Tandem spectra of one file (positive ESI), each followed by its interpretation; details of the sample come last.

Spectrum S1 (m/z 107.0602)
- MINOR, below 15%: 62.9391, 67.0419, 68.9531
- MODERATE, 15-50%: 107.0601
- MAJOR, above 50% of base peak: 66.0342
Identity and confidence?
Ion formula C6H7N2+; adduct and structure open. Estimated probability 0.98. tR 322 s.
Assigned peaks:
m/z 66.0342 C4H4N+ (loss of C2H3N)
m/z 107.0601 C6H7N2+ precursor

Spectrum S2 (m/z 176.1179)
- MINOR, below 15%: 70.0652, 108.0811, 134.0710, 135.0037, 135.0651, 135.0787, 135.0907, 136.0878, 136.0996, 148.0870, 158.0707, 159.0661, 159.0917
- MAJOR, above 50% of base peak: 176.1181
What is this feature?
Ion formula C10H14N3+; adduct and structure open. Estimated probability 0.98. tR 343 s.
Assigned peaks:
m/z 70.0652 C4H8N+
m/z 108.0811 C7H10N+ (loss of C3H4N2)
m/z 134.0710 C7H8N3+ (loss of C3H6)
m/z 135.0787 C7H9N3+•
m/z 135.0907 C8H11N2+ (loss of C2H3N)
m/z 136.0878 C7H10N3+ (loss of C3H4)
m/z 136.0996 C8H12N2+•
m/z 148.0870 C8H10N3+ (loss of C2H4)
m/z 159.0917 C10H11N2+ (loss of NH3)
m/z 176.1181 C10H14N3+ precursor

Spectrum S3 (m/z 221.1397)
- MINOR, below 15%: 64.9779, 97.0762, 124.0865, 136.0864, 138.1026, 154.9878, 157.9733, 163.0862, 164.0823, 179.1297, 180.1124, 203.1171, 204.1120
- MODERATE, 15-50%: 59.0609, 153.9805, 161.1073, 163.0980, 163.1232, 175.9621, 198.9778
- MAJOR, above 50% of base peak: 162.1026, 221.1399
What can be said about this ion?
Ion formula C11H17N4O+; adduct and structure open. This ion alone may not settle the call. Estimated probability 0.93. tR 349 s.
Assigned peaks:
m/z 59.0609 C2H7N2+
m/z 97.0762 C5H9N2+
m/z 124.0865 C6H10N3+ (loss of C5H7NO)
m/z 136.0864 C7H10N3+ (loss of C4H7NO)
m/z 138.1026 C7H12N3+ (loss of C4H5NO)
m/z 161.1073 C10H13N2+ (loss of CH4N2O)
m/z 162.1026 C9H12N3+ (loss of C2H5NO)
m/z 163.0862 C9H11N2O+ (loss of C2H6N2)
m/z 163.0980 C8H11N4+ (loss of C3H6O)
m/z 163.1232 C10H15N2+ (loss of CH2N2O)
m/z 164.0823 C8H10N3O+ (loss of C3H7N)
m/z 179.1297 C9H15N4+ (loss of C2H2O)
m/z 180.1124 C9H14N3O+ (loss of C2H3N)
m/z 221.1399 C11H17N4O+ precursor

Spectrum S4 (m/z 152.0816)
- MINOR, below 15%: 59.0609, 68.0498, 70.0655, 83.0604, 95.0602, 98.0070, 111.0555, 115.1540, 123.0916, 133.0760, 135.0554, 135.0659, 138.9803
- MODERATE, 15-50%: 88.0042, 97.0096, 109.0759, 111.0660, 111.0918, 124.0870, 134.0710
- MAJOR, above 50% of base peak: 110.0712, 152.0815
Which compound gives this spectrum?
Ion formula C7H10N3O+; adduct and structure open. Estimated probability 1.00. tR 342 s.
Possible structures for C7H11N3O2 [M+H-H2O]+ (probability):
3-amino-4-(1H-imidazol-5-yl)butanoic acid, NC(CC(=O)O)Cc1cnc[nH]1 0.30
1-Methyl-L-histidine, Cn1cnc(CC(N)C(=O)O)c1 0.04
other 0.66
Assigned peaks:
m/z 59.0609 C2H7N2+ (loss of C5H3NO)
m/z 68.0498 C4H6N+ (loss of C3H4N2O)
m/z 70.0655 C4H8N+ (loss of C3H2N2O)
m/z 83.0604 C4H7N2+ (loss of C3H3NO)
m/z 95.0602 C5H7N2+ (loss of C2H3NO)
m/z 109.0759 C6H9N2+ (loss of HNCO)
m/z 110.0712 C5H8N3+ (loss of C2H2O)
m/z 111.0555 C5H7N2O+ (loss of C2H3N)
m/z 124.0870 C6H10N3+ (loss of CO)
m/z 134.0710 C7H8N3+ (loss of H2O)
m/z 135.0554 C7H7N2O+ (loss of NH3)
m/z 152.0815 C7H10N3O+ precursor

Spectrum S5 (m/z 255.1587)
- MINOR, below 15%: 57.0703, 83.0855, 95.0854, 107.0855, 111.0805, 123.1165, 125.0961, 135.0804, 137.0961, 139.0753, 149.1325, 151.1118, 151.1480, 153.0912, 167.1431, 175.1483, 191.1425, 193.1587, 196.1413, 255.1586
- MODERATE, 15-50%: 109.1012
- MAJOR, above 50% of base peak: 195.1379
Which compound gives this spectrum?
Ion C14H23O4+, likely [M+H]+ of C14H22O4; structure open. Estimated probability 0.91. tR 618 s.
Assigned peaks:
m/z 57.0703 C4H9+
m/z 95.0854 C7H11+
m/z 109.1012 C8H13+
m/z 137.0961 C9H13O+
m/z 139.0753 C8H11O2+
m/z 149.1325 C11H17+
m/z 151.1480 C11H19+
m/z 167.1431 C11H19O+ (loss of C3H4O3)
m/z 191.1425 C13H19O+ (loss of CH2O2 + H2O)
m/z 195.1379 C12H19O2+ (loss of C2H4O2)
m/z 255.1586 C14H23O4+ precursor

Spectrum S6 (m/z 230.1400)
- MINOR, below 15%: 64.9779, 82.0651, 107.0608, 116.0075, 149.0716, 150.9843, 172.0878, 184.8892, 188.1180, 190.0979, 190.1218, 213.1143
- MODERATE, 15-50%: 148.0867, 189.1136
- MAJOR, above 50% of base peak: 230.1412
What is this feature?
Ion formula C12H16N5+; adduct and structure open. Estimated probability 0.94. tR 345 s.
Assigned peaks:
m/z 82.0651 C5H8N+
m/z 107.0608 C6H7N2+
m/z 148.0867 C8H10N3+ (loss of C4H6N2)
m/z 172.0878 C10H10N3+ (loss of C2H6N2)
m/z 188.1180 C11H14N3+ (loss of CH2N2)
m/z 189.1136 C10H13N4+ (loss of C2H3N)
m/z 213.1143 C12H13N4+ (loss of NH3)
m/z 230.1412 C12H16N5+ precursor

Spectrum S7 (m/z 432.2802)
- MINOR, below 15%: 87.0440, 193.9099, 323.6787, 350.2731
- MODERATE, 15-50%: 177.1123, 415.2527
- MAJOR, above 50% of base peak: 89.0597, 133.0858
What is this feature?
[M+NH4]+ of C18H38O10: Nonaethylene glycol, OCCOCCOCCOCCOCCOCCOCCOCCOCCO, or an isomer much like it. Class: Organooxygen compounds. Estimated probability 0.94. tR 596 s.
Possible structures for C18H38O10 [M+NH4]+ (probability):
Nonaethylene glycol, OCCOCCOCCOCCOCCOCCOCCOCCOCCO 0.44
other 0.56
Assigned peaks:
m/z 89.0597 C4H9O2+
m/z 133.0858 C6H13O3+
m/z 177.1123 C8H17O4+
m/z 415.2527 C18H39O10+ (loss of NH3)

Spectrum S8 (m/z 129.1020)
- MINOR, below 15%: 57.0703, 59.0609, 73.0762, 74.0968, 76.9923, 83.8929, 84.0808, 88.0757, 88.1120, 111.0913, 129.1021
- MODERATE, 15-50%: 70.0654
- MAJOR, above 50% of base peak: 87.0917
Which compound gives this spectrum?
Ion C6H13N2O+, likely [M+H]+ of C6H12N2O; structure open. Estimated probability 0.96. tR 285 s.
Assigned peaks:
m/z 57.0703 C4H9+ (loss of C2H4N2O)
m/z 59.0609 C2H7N2+ (loss of C4H6O)
m/z 70.0654 C4H8N+ (loss of C2H5NO)
m/z 74.0968 C4H12N+ (loss of C2HNO)
m/z 84.0808 C5H10N+ (loss of CH3NO)
m/z 87.0917 C4H11N2+ (loss of C2H2O)
m/z 88.0757 C4H10NO+ (loss of C2H3N)
m/z 111.0913 C6H11N2+ (loss of H2O)
m/z 129.1021 C6H13N2O+ precursor

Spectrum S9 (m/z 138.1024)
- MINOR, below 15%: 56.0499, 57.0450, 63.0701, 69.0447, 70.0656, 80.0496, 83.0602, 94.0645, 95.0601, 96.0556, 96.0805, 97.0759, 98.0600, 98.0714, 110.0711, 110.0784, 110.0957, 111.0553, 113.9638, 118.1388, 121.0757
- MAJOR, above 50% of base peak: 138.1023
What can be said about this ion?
Ion formula C7H12N3+; adduct and structure open. Estimated probability 1.00. tR 342 s.
Assigned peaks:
m/z 56.0499 C3H6N+ (loss of C4H6N2)
m/z 57.0450 C2H5N2+ (loss of C5H7N)
m/z 69.0447 C3H5N2+ (loss of C4H7N)
m/z 70.0656 C4H8N+ (loss of C3H4N2)
m/z 80.0496 C5H6N+ (loss of C2H6N2)
m/z 83.0602 C4H7N2+ (loss of C3H5N)
m/z 94.0645 C6H8N+ (loss of CH4N2)
m/z 95.0601 C5H7N2+ (loss of C2H5N)
m/z 96.0556 C4H6N3+ (loss of C3H6)
m/z 96.0805 C6H10N+ (loss of CH2N2)
m/z 97.0759 C5H9N2+ (loss of C2H3N)
m/z 98.0714 C4H8N3+ (loss of C3H4)
m/z 110.0711 C5H8N3+ (loss of C2H4)
m/z 121.0757 C7H9N2+ (loss of NH3)
m/z 138.1023 C7H12N3+ precursor

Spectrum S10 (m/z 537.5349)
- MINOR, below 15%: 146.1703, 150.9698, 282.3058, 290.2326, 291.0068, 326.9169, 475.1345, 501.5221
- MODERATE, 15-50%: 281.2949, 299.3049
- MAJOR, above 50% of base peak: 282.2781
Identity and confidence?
Ion C34H69N2O2+, likely [M+H]+ of C34H68N2O2; structure open. Estimated probability 0.97. tR 325 s.
Possible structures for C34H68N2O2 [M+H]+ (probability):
N-[2-(hexadecanoylamino)ethyl]hexadecanamide, CCCCCCCCCCCCCCCC(=O)NCCNC(=O)CCCCCCCCCCCCCCC 0.62
2-hexyl-N-[2-(2-hexyldecanoylamino)ethyl]decanamide, CCCCCCCCC(CCCCCC)C(=O)NCCNC(=O)C(CCCCCC)CCCCCCCC 0.04
other 0.34
Assigned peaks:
m/z 281.2949 C18H37N2+
m/z 282.2781 C18H36NO+
m/z 299.3049 C18H39N2O+

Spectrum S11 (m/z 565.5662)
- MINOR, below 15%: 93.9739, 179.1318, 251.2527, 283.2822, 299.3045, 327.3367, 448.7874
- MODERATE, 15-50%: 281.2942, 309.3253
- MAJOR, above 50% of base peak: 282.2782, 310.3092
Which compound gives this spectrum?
Ion C36H73N2O2+, likely [M+H]+ of C36H72N2O2; structure open. Class: Fatty Acyls. Estimated probability 0.99. tR 230 s.
Possible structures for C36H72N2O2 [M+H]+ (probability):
N-[2-(hexadecanoylamino)ethyl]octadecanamide, CCCCCCCCCCCCCCCCCC(=O)NCCNC(=O)CCCCCCCCCCCCCCC 0.61
other 0.39
Assigned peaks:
m/z 281.2942 C18H37N2+
m/z 282.2782 C18H36NO+
m/z 299.3045 C18H39N2O+
m/z 309.3253 C20H41N2+
m/z 310.3092 C20H40NO+
m/z 327.3367 C20H43N2O+

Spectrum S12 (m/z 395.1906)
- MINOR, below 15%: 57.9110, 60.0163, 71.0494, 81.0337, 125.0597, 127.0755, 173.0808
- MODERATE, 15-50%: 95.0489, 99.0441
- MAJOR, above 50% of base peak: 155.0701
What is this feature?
Ion C17H31O10+, likely [M+H]+ of C17H30O10; structure open. Estimated probability 0.78. tR 607 s.
Possible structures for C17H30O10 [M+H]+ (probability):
COCC1OC(OC2C3COC(O3)C(OC)C2OC)C(OC)C(OC)C1O (in silico) 0.10
COCC1OC(OC2C3COC(O3)C(O)C2OC)C(OC)C(OC)C1OC (in silico) 0.03
COCC1OC(OC2C=C(OC)C(O)OC2CO)C(OC)C(OC)C1OC 0.03
COCC1OC(OC2C3COC(O3)C(OC)C2OC)C(O)C(OC)C1OC (in silico) 0.03
other 0.81
Assigned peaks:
m/z 71.0494 C4H7O+
m/z 81.0337 C5H5O+
m/z 95.0489 C6H7O+
m/z 99.0441 C5H7O2+
m/z 125.0597 C7H9O2+
m/z 127.0755 C7H11O2+
m/z 155.0701 C8H11O3+
m/z 173.0808 C8H13O4+

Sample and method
Instrument: Q Exactive
Study design: Human samples (likely saliva cortisol series) collected at several times of day and profiled by untargeted LC-MS as part of a SEED project. The design supports comparing collection time points within the same subject.
Run details: run type: blank; method: C18 reversed-phase, positive mode, Q Exactive
Project: SEED - - part 1 Jan 2018
